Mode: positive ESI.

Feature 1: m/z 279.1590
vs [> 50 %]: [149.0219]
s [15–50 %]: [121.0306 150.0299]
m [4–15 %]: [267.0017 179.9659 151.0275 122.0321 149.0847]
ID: Ion C16H23O4+, likely [M+H]+ of C16H22O4; structure open. Class: Benzene and substituted derivatives. RT 7.2 min.
Possible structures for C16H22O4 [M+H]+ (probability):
- Dibutyl phthalate, CCCCOC(=O)c1ccccc1C(=O)OCCCC: 30%
- Diisobutyl phthalate, CC(C)COC(=O)c1ccccc1C(=O)OCC(C)C: 9%
- none of these: 61%
Assigned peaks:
- 149.0219 C8H5O3+ (C8H18O lost)
- 150.0299 C8H6O3+•

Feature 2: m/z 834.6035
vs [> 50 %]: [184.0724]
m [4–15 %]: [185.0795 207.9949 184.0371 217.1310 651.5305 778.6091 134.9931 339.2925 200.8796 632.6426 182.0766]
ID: Fragments are those of a phosphatidylcholine. Mass fits PC 40:6, C48H84NO8P, as [M+H]+. RT 8.7 min.
Assigned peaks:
- 184.0371 C4H11NO5P+
- 184.0724 C5H15NO4P+
- 185.0795 C9H13O4+
- 778.6091 C46H85NO6P+ (C2O2 lost)

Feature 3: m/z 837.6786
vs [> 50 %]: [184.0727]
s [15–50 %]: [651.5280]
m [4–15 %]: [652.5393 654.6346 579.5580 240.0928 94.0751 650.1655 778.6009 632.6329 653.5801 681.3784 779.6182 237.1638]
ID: Ion formula C47H95N2NaO6P+; adduct and structure open. This ion alone may not settle the call. RT 9.0 min.
Assigned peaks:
- 237.1638 C18H21+
- 778.6009 C44H86NNaO6P+ (C3H9N lost)

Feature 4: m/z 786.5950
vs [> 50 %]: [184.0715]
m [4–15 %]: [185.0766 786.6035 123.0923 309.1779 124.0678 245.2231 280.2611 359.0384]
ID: [M+H]+ of PC 36:2, C44H84NO8P (rule-based lipid annotation). RT 11.3 min.
Assigned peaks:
- 184.0715 C5H15NO4P+
- 280.2611 C18H34NO+
- 786.6035 C44H85NO8P+ precursor

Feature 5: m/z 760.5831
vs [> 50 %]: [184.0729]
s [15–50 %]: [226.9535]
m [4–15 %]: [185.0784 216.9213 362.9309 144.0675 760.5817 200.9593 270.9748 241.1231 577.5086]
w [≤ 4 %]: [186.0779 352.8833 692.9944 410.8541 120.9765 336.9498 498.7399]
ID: Fragments are those of a phosphatidylcholine. Mass fits PC 34:1, C42H82NO8P, as [M+H]+. RT 13.2 min.
Assigned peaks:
- 184.0729 C5H15NO4P+
- 241.1231 C16H17O2+
- 760.5817 C42H83NO8P+ precursor

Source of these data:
Acquired on: maXis
Run type: blank
Method: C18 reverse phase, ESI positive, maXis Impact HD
Dataset: Antibiotic Mice All Tissue
MassIVE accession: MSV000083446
